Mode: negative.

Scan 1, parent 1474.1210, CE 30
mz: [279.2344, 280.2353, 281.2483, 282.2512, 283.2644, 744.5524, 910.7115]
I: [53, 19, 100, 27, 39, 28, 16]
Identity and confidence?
No annotation. RT = 952 s

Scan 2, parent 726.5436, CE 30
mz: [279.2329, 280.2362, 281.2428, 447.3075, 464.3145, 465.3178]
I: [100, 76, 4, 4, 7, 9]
ion: ["C18H31O2-", null, null, null, "C23H47NO6P-", null]
Identity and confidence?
Ion C41H77NO7P-, likely [M-H]- of C41H78NO7P; structure open. Confidence 0.99. RT = 926 s

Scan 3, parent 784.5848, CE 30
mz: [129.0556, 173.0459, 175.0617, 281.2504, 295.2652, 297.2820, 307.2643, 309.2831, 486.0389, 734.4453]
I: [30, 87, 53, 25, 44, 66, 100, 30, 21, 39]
ion: ["C6H9O3-", "C7H9O5-", "C7H11O5-", null, "C19H35O2-", null, "C20H35O2-", null, null, null]
Best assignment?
Ion C44H83NO8P-, likely [M-H]- of C44H84NO8P; structure open. Class: Glycerophospholipids. Confidence 1.00. RT = 993 s

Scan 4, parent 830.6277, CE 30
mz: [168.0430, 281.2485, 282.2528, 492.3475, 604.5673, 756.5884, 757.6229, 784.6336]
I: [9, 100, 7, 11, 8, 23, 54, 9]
ion: ["C4H11NO4P-", "C18H33O2-", null, null, "C39H74NO3-", null, null, null]
Annotation?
The ion is C46H89NO9P-. Class: Glycerophospholipids. Confidence 1.00. RT = 967 s

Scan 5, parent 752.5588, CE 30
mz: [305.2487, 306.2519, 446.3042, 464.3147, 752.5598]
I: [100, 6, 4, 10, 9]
ion: ["C20H33O2-", null, "C23H45NO5P-", "C23H47NO6P-", "C43H79NO7P- precursor"]
Which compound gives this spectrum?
The ion is C43H79NO7P-. Confidence 1.00. RT = 953 s

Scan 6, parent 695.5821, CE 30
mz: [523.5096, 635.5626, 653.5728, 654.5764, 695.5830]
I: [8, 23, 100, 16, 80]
ion: ["C34H67O3- loss of C8H12O4", "C40H75O5- loss of C2H4O2", "C40H77O6- loss of C2H2O", null, "C42H79O7- precursor"]
Best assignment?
The ion is C42H79O7-. Confidence 0.99. RT = 958 s

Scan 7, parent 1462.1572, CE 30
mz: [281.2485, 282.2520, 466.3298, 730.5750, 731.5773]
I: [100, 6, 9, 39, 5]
ion: ["C18H33O2-", null, "C23H49NO6P-", null, null]
Identity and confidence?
The ion is C82H163N2O14P2-. Another ion of the same compound would help confirm this. Confidence 0.98. RT = 1007 s

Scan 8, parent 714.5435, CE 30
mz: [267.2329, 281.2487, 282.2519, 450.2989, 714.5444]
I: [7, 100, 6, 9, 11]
ion: ["C17H31O2-", "C18H33O2-", null, "C22H45NO6P-", "C40H77NO7P- precursor"]
Identity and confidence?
The ion is C40H77NO7P-. Class: Glycerophospholipids. Confidence 1.00. RT = 950 s

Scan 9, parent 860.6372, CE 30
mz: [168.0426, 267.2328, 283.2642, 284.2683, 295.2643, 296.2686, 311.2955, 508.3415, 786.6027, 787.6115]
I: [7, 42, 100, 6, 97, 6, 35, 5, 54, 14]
ion: ["C4H11NO4P-", "C17H31O2-", "C18H35O2-", null, "C19H35O2-", null, "C20H39O2-", "C25H51NO7P-", "C44H85NO8P- loss of C3H6O2", null]
Annotation?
[M+CH3COO]- of PC 37:1, C45H88NO8P (rule-based lipid annotation). RT = 987 s

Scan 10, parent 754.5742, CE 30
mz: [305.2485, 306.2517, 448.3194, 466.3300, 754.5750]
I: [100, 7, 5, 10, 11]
ion: ["C20H33O2-", null, "C23H47NO5P-", "C23H49NO6P-", "C43H81NO7P- precursor"]
What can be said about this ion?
Ion C43H81NO7P-, likely [M-H]- of C43H82NO7P; structure open. Class: Glycerophospholipids. Confidence 0.99. RT = 969 s

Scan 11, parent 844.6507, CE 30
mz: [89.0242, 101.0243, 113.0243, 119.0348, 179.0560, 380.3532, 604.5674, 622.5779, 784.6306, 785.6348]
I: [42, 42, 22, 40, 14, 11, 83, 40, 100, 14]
ion: ["C3H5O3-", "C4H5O3-", "C5H5O3-", "C4H7O4-", "C6H11O6-", "C24H46NO2-", "C39H74NO3-", "C39H76NO4-", "C45H86NO9- loss of C2H4O2", null]
Identity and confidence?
Ion C47H90NO11-, likely [M+CH3COO]- of C45H87NO9; structure open. Confidence 0.99. RT = 969 s

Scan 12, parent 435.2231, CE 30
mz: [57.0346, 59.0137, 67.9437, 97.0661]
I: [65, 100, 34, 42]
ion: ["C3H5O-", "C2H3O2-", null, "C6H9O-"]
What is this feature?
The ion is C20H35O10-. Confidence 0.90. RT = 985 s

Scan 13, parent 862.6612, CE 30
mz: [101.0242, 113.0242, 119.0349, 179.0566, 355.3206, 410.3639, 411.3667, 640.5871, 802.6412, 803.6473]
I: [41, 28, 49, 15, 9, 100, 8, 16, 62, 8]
ion: ["C4H5O3-", "C5H5O3-", "C4H7O4-", "C6H11O6-", null, "C25H48NO3-", null, "C39H78NO5-", "C45H88NO10- loss of C2H4O2", null]
Which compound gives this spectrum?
Ion C47H92NO12-, likely [M+CH3COO]- of C45H89NO10; structure open. Confidence 0.96. RT = 929 s

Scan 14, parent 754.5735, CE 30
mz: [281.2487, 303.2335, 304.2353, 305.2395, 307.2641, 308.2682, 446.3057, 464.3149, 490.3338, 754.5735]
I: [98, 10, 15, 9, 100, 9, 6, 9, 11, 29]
ion: ["C18H33O2-", "C20H31O2-", null, null, "C20H35O2-", null, null, "C23H47NO6P-", null, "C43H81NO7P- precursor"]
Best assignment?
Ion C43H81NO7P-, likely [M-H]- of C43H82NO7P; structure open. Class: Glycerophospholipids. Confidence 1.00. RT = 934 s

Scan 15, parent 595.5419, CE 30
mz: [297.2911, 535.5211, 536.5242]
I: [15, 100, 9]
ion: ["C18H37N2O-", "C34H67N2O2- loss of C2H4O2", null]
Best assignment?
Ion C36H71N2O4-, likely [M+CH3COO]- of C34H68N2O2; structure open. Confidence 0.93. RT = 902 s.
Possible structures for C34H68N2O2 [M+CH3COO]- (probability): 18% N-[2-(hexadecanoylamino)ethyl]hexadecanamide, CCCCCCCCCCCCCCCC(=O)NCCNC(=O)CCCCCCCCCCCCCCC; 5% N-[1-(hexadecanoylamino)ethyl]hexadecanamide, CCCCCCCCCCCCCCCC(=O)NC(C)NC(=O)CCCCCCCCCCCCCCC; 77% not listed

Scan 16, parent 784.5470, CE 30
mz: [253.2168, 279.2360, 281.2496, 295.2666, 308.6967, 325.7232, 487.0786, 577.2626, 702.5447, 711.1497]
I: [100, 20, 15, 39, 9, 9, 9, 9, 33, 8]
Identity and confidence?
Unassigned. RT = 928 s

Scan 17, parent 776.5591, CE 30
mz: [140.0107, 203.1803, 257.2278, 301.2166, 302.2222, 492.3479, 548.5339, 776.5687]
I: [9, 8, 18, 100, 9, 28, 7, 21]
ion: [null, "C15H23-", "C19H29-", "C20H29O2-", null, null, null, "C45H79NO7P- precursor"]
Which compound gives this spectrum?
Ion C45H79NO7P-, likely [M-H]- of C45H80NO7P; structure open. Class: Glycerophospholipids. Confidence 0.98. RT = 946 s

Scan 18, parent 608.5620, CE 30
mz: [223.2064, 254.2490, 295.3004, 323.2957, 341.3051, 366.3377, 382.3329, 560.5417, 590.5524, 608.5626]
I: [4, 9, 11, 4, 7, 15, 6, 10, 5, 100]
ion: ["C15H27O-", "C16H32NO-", "C20H39O-", "C21H39O2-", "C21H41O3-", "C23H44NO2-", "C23H44NO3-", "C37H70NO2- loss of CH4O2", "C38H72NO3- loss of H2O", "C38H74NO4- precursor"]
Best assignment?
The ion is C38H74NO4-. Confidence 1.00. RT = 990 s

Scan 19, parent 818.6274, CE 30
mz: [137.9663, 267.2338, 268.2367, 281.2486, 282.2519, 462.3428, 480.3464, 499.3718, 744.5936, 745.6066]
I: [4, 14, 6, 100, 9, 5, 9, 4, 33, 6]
ion: [null, "C17H31O2-", null, "C18H33O2-", null, null, "C24H51NO6P-", null, null, null]
What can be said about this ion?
The ion is C45H89NO9P-. Class: Glycerophospholipids. Confidence 0.99. RT = 939 s

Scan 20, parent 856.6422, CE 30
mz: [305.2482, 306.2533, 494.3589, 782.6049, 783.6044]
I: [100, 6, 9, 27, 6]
ion: ["C20H33O2-", null, null, "C45H85NO7P- loss of C3H6O2", null]
What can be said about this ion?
Ion C48H91NO9P-, likely [M+CH3COO]- of C46H88NO7P; structure open. Class: Glycerophospholipids. Confidence 0.98. RT = 942 s

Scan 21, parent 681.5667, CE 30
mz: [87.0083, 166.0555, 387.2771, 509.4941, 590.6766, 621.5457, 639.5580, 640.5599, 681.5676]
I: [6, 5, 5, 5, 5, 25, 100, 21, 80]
ion: ["C3H3O3-", null, null, "C33H65O3- loss of C8H12O4", null, "C39H73O5- loss of C2H4O2", "C39H75O6- loss of C2H2O", null, "C41H77O7- precursor"]
What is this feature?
The ion is C41H77O7-. Confidence 0.96. RT = 915 s

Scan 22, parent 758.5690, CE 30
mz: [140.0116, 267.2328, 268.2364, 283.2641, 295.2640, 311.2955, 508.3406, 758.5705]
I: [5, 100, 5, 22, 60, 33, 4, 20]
ion: ["C2H7NO4P-", "C17H31O2-", null, "C18H35O2-", "C19H35O2-", "C20H39O2-", "C25H51NO7P-", "C42H81NO8P- precursor"]
Annotation?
Fragments are those of a phosphatidylethanolamine. Mass fits PE 37:1, C42H82NO8P, as [M-H]-. RT = 1008 s

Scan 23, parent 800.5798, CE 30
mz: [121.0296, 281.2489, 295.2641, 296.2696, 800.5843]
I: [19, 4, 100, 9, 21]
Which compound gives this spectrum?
Unassigned. RT = 943 s

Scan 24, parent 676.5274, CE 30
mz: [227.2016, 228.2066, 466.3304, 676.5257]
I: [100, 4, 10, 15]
ion: ["C14H27O2-", null, "C23H49NO6P-", "C37H75NO7P- precursor"]
Annotation?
The ion is C37H75NO7P-. Class: Glycerophospholipids. Confidence 1.00. RT = 914 s

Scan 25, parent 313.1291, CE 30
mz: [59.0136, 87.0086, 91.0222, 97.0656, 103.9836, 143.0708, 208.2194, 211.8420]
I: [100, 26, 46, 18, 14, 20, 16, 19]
ion: ["C2H3O2-", "C3H3O3-", null, "C6H9O-", null, "C7H11O3- loss of C8H10O4", null, null]
Annotation?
The ion is C15H21O7-. Another ion of the same compound would help confirm this. Confidence 0.94. RT = 974 s

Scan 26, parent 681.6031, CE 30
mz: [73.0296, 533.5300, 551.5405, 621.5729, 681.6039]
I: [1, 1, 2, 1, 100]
ion: ["C3H5O2-", "C36H69O2- loss of C6H12O4", "C36H71O3- loss of C6H10O3", null, "C42H81O6- precursor"]
What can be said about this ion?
Ion C42H81O6-, likely [M-H]- of C42H82O6; structure open. Confidence 0.98. RT = 958 s.
Possible structures for C42H82O6 [M-H]- (probability): 17% CC(CCCCCCCCCCCCCCCCCCCCCCCCCCCCCCCCCC(=O)O)OC1OC(C)C(O)CC1O (in silico); 83% not listed

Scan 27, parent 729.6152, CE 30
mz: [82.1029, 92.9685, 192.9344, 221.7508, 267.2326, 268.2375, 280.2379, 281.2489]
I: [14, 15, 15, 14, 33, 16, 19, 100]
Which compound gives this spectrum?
No annotation. RT = 966 s

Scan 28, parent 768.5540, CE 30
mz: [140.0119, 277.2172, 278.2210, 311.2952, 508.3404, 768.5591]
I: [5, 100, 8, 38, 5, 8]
ion: ["C2H7NO4P-", "C18H29O2-", null, "C20H39O2-", "C25H51NO7P-", "C43H79NO8P- precursor"]
Annotation?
phosphatidylethanolamine; PE 18:3_20:0; C43H80NO8P; [M-H]-. RT = 927 s

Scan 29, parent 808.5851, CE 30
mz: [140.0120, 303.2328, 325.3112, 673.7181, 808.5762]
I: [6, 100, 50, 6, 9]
ion: ["C2H7NO4P-", "C20H31O2-", "C21H41O2-", null, null]
Annotation?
Ion C46H83NO8P-, likely [M-H]- of C46H84NO8P; structure open. Class: Glycerophospholipids. Confidence 1.00. RT = 1004 s

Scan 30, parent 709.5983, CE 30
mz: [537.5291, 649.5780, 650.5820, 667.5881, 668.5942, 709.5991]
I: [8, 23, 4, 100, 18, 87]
ion: [null, "C41H77O5- loss of C2H4O2", null, "C41H79O6- loss of C2H2O", null, "C43H81O7- precursor"]
Best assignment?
The ion is C43H81O7-. Confidence 0.98. RT = 999 s

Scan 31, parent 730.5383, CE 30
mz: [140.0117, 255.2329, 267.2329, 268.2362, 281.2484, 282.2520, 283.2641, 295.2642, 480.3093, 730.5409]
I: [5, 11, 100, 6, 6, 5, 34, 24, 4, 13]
ion: ["C2H7NO4P-", "C16H31O2-", "C17H31O2-", null, "C18H33O2-", null, "C18H35O2-", "C19H35O2-", "C23H47NO7P-", "C40H77NO8P- precursor"]
Identity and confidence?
phosphatidylethanolamine; PE 17:1_18:0; C40H78NO8P; [M-H]-. RT = 917 s

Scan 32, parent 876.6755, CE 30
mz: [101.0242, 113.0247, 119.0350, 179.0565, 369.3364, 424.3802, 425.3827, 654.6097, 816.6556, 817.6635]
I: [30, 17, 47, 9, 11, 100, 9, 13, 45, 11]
ion: ["C4H5O3-", "C5H5O3-", "C4H7O4-", "C6H11O6-", "C23H45O3-", "C26H50NO3-", null, null, "C46H90NO10- loss of C2H4O2", null]
What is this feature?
Ion C48H94NO12-, likely [M+CH3COO]- of C46H91NO10; structure open. Confidence 0.97. RT = 976 s

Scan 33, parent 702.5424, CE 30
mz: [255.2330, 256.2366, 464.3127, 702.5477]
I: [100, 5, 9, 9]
ion: ["C16H31O2-", null, null, "C39H77NO7P- precursor"]
Identity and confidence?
Ion C39H77NO7P-, likely [M-H]- of C39H78NO7P; structure open. Class: Glycerophospholipids. Confidence 0.97. RT = 995 s

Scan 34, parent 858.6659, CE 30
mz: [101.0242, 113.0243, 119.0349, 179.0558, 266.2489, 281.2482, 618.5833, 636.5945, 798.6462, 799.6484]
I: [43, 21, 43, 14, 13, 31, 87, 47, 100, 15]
ion: ["C4H5O3-", "C5H5O3-", "C4H7O4-", "C6H11O6-", "C17H32NO-", "C18H33O2-", "C40H76NO3-", "C40H78NO4-", "C46H88NO9- loss of C2H4O2", null]
Annotation?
Ion C48H92NO11-, likely [M+CH3COO]- of C46H89NO9; structure open. Class: Fatty Acyls. Confidence 0.99. RT = 1005 s

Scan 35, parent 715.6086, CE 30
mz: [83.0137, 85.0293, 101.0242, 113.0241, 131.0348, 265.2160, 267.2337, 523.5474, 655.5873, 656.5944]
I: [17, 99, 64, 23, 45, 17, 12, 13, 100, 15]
ion: ["C4H3O2-", "C4H5O2-", "C4H5O3-", "C5H5O3-", "C5H7O4-", null, "C17H31O2-", "C35H71O2- loss of C7H12O6", "C40H79O6- loss of C2H4O2", null]
Identity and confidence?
Ion formula probably C42H83O8-. Confidence 0.76. RT = 917 s

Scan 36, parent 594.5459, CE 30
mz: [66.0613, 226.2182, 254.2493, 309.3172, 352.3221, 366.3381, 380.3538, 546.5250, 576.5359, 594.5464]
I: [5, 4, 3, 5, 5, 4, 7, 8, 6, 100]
ion: [null, "C14H28NO-", "C16H32NO-", "C21H41O-", "C22H42NO2-", "C23H44NO2-", "C24H46NO2-", "C36H68NO2- loss of CH4O2", "C37H70NO3- loss of H2O", "C37H72NO4- precursor"]
What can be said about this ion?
The ion is C37H72NO4-. Confidence 0.99. RT = 952 s

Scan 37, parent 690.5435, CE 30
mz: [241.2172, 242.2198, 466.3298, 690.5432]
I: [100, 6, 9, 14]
ion: ["C15H29O2-", null, "C23H49NO6P-", "C38H77NO7P- precursor"]
What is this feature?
The ion is C38H77NO7P-. Class: Glycerophospholipids. Confidence 1.00. RT = 952 s

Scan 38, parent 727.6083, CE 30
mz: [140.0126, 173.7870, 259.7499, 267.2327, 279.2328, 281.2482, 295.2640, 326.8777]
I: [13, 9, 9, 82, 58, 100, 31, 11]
ion: [null, null, null, "C17H31O2-", "C18H31O2-", "C18H33O2-", "C19H35O2-", null]
Which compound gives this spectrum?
Level 4: C43H83O8-. RT = 986 s

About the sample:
Instrument: Thermo Orbitrap ID-X Tribrid
Run type: pooled QC
Method: negative mode lipidomics, C18
Sample: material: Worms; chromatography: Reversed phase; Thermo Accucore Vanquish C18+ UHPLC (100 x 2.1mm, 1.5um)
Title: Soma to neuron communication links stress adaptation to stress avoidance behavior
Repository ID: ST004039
